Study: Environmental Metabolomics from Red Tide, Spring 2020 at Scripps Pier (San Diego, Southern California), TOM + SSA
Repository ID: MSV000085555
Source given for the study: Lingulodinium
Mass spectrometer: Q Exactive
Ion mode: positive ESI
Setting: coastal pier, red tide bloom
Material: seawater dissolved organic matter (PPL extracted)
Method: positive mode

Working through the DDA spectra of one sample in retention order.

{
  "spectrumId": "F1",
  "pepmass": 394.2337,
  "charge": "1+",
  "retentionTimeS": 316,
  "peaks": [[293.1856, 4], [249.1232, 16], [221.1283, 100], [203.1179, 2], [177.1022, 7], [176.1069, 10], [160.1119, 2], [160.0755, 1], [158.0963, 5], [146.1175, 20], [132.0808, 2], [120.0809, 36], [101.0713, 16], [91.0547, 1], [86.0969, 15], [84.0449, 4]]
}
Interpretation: C20H32N3O5+; most likely C20H31N3O5 as [M+H]+. No structure assigned.
Chance of each structure for C20H31N3O5 [M+H]+: COC(=O)C(CC(C)C)NC(=O)C(Cc1ccccc1)NC(=O)C(N)C(C)O (in silico) 0.15 | CCC(C)C(NC(=O)C(Cc1ccccc1)NC(=O)C(N)C(C)O)C(=O)OC (in silico) 0.06 | none of these 0.79

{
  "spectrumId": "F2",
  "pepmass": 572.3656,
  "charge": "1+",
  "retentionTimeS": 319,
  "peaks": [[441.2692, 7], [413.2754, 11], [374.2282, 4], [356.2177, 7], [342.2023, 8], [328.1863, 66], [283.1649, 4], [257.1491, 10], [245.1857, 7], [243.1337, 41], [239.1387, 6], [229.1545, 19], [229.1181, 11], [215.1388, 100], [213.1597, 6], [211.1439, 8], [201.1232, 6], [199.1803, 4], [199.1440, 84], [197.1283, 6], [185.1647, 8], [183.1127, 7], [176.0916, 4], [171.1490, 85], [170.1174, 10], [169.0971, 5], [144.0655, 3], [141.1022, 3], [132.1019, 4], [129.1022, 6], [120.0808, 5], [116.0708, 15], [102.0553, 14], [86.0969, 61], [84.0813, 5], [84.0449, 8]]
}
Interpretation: Main product ions: 328.1863 C15H26N3O5+, 215.1388 C10H19N2O3+, 199.1440 C10H19N2O2+, 171.1490 C9H19N2O+. C27H50N5O8+; most likely C27H49N5O8 as [M+H]+. No structure assigned.

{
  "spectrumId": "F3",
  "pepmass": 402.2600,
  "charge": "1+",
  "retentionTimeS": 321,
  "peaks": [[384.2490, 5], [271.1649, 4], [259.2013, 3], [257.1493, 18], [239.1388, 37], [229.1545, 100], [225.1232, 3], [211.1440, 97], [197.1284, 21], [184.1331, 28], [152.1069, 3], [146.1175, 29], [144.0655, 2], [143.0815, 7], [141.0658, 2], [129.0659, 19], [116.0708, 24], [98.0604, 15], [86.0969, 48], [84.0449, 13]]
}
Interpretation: C19H36N3O6+; most likely C19H35N3O6 as [M+H]+. No structure assigned.

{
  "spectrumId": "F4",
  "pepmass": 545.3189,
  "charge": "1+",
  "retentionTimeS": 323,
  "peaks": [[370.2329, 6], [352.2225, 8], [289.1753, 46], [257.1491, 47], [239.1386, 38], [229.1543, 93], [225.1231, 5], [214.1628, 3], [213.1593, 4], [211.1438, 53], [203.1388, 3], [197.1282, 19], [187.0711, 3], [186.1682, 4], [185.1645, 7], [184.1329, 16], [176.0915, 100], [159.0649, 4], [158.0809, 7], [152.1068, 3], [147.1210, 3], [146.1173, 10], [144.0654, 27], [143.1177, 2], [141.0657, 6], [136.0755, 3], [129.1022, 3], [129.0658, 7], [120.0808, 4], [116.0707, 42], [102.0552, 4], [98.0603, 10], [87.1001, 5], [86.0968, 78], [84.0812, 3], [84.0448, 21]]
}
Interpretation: C25H45N4O9+; most likely C25H44N4O9 as [M+H]+. No structure assigned.

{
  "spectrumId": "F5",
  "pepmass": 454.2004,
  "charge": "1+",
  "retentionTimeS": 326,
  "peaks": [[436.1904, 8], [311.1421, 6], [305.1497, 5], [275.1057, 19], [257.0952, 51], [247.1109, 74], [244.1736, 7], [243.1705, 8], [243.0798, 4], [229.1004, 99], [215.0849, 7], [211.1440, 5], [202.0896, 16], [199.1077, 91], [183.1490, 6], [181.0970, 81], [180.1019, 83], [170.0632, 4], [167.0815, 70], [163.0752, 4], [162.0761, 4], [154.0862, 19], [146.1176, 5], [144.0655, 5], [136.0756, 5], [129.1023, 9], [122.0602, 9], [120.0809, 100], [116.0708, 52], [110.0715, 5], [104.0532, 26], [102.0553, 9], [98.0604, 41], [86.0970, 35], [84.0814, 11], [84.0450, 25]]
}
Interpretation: C21H32N3O6S+; most likely C21H31N3O6S as [M+H]+. No structure assigned.

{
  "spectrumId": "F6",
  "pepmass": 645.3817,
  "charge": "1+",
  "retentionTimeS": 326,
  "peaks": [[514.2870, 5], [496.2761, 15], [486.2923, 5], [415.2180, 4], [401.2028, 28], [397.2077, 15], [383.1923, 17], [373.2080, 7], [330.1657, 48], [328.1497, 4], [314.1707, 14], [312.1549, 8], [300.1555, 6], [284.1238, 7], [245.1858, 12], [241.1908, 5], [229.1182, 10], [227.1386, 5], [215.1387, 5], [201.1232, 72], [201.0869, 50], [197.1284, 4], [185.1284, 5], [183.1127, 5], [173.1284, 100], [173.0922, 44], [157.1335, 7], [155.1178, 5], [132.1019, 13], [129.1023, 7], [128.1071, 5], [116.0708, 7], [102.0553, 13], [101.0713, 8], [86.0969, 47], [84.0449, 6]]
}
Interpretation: C29H53N6O10+; most likely C29H52N6O10 as [M+H]+. No structure assigned.

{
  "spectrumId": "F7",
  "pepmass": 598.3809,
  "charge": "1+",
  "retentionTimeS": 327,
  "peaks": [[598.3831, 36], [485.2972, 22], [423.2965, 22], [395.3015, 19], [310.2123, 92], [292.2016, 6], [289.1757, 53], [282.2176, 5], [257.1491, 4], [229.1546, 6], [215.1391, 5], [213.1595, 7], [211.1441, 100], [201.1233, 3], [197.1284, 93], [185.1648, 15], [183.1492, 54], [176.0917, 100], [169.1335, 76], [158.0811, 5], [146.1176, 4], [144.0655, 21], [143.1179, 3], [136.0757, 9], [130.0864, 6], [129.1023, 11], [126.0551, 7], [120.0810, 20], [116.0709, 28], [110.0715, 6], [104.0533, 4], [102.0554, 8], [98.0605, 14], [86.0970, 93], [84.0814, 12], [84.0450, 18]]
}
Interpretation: Peaks explained: 310.2123 C16H28N3O3+, 211.1441 C11H19N2O2+, 197.1284 C10H17N2O2+, 176.0917 C7H14NO4+, 169.1335 C9H17N2O+, 86.0970 C5H12N+. C29H52N5O8+; most likely C29H51N5O8 as [M+H]+. No structure assigned.

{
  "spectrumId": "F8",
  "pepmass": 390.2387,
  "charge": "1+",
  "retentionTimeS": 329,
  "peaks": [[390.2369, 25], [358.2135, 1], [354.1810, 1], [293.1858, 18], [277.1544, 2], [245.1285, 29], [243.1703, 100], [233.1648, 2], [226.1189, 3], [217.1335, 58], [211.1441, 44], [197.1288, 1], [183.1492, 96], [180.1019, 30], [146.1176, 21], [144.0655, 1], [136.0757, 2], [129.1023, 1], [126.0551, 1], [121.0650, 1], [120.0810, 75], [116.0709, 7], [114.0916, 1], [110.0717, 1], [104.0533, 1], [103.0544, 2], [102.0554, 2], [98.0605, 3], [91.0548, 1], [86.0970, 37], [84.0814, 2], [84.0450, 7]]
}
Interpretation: C21H32N3O4+; most likely C21H31N3O4 as [M+H]+. No structure assigned.

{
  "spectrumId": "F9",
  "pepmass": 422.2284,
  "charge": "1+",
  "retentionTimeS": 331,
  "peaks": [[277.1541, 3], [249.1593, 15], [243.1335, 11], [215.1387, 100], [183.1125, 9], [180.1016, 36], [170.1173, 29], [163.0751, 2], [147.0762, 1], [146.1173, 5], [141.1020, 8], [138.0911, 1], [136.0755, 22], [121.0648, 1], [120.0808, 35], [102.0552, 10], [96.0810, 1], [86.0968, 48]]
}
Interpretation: Fragment formulas: 215.1387 C10H19N2O3+, 180.1016 C10H14NO2+, 170.1173 C9H16NO2+, 86.0968 C5H12N+. C21H32N3O6+; most likely C21H31N3O6 as [M+H]+. No structure assigned.

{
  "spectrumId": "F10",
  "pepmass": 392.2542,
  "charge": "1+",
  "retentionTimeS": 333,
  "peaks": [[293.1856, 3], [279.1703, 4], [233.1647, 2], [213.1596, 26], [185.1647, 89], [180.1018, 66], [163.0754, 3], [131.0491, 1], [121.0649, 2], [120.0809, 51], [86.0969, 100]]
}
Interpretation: C21H34N3O4+; most likely C21H33N3O4 as [M+H]+. No structure assigned.

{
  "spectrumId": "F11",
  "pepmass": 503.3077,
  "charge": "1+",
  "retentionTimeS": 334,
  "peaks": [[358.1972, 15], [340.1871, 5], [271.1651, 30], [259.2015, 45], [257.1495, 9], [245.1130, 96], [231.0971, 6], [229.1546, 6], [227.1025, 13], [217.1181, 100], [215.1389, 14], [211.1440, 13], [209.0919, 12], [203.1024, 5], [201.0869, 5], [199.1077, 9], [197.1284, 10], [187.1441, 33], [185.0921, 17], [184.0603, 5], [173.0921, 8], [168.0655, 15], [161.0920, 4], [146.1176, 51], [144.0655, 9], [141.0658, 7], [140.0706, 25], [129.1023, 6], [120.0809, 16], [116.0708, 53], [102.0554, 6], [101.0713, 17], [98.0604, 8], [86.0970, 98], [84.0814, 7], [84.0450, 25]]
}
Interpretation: C23H43N4O8+; most likely C23H42N4O8 as [M+H]+. No structure assigned.

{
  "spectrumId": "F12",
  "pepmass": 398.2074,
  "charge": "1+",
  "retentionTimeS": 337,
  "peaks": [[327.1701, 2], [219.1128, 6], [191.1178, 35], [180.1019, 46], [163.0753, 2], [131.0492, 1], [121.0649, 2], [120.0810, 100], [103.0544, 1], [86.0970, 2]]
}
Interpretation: C22H28N3O4+; most likely C22H27N3O4 as [M+H]+. No structure assigned. Class: Polypeptides.
Chance of each structure for C22H27N3O4 [M+H]+: COC(=O)C(Cc1ccccc1)NC(=O)C(Cc1ccccc1)NC(=O)C(C)N (in silico) 0.16 | COC(=O)C(Cc1ccccc1)NC(=O)C(C)NC(=O)C(N)Cc1ccccc1 (in silico) 0.05 | none of these 0.79

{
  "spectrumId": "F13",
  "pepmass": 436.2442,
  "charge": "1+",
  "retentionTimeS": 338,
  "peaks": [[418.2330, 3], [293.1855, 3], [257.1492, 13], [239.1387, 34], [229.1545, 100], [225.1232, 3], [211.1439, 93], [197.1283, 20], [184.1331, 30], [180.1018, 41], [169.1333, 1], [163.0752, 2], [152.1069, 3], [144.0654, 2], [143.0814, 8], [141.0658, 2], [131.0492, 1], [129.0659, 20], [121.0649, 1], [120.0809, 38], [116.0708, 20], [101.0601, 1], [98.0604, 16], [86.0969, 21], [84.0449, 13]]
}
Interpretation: C22H34N3O6+; most likely C22H33N3O6 as [M+H]+. No structure assigned. Class: Polypeptides.

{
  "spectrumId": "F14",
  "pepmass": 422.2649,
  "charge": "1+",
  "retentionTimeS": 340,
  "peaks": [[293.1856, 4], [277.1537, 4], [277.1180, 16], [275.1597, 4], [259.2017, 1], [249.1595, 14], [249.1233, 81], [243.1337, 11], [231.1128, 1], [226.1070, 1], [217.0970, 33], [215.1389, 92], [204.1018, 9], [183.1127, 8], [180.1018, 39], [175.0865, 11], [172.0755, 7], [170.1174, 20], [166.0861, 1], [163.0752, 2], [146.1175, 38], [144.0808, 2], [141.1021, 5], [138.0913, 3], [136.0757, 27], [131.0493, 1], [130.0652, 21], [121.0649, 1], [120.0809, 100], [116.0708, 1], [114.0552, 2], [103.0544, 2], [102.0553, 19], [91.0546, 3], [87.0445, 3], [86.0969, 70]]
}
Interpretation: C22H36N3O5+; most likely C22H35N3O5 as [M+H]+. No structure assigned.

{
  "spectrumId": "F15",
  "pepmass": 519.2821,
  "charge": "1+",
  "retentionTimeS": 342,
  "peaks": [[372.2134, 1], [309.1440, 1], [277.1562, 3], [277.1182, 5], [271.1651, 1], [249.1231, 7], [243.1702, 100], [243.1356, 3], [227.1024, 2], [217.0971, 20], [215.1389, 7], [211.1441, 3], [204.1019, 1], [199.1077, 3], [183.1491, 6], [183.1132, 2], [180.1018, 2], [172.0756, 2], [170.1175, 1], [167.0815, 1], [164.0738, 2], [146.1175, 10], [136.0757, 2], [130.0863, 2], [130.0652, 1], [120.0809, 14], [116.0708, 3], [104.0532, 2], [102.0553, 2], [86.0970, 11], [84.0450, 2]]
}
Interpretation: Best formula C23H39FN4O8 as [M+H]+; not identified further.

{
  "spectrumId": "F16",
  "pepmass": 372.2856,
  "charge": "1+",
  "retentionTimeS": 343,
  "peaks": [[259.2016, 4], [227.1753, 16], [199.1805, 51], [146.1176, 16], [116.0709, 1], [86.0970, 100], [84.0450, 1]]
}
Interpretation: Main product ions: 199.1805 C11H23N2O+, 86.0970 C5H12N+. C19H38N3O4+; most likely C19H37N3O4 as [M+H]+. No structure assigned.

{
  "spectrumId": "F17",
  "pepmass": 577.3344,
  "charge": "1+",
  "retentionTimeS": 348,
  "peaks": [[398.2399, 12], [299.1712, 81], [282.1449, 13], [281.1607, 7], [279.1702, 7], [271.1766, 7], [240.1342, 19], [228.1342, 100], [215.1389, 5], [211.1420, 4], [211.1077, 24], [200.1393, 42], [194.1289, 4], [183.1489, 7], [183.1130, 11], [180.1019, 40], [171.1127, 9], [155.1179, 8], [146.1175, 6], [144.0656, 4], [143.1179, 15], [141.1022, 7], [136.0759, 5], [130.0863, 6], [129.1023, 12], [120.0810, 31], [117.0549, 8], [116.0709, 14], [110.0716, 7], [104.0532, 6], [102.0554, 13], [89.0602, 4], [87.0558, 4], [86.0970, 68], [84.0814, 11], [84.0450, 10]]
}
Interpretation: Fragment formulas: 299.1712 C13H23N4O4+, 228.1342 C10H18N3O3+. C28H45N6O7+; most likely C28H44N6O7 as [M+H]+. No structure assigned.

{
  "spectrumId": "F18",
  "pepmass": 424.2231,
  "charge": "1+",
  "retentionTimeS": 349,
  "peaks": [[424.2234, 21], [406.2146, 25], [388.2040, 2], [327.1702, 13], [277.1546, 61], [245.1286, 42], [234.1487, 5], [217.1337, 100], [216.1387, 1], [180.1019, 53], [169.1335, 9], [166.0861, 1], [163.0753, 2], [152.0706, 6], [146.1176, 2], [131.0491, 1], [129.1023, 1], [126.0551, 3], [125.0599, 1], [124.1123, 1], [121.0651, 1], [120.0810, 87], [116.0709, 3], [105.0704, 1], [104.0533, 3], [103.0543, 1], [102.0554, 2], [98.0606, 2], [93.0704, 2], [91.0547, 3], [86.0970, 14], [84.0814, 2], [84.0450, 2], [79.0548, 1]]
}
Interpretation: Formula C24H29N3O4 ([M+H]+), rings plus double bonds: 12. No structure assigned.
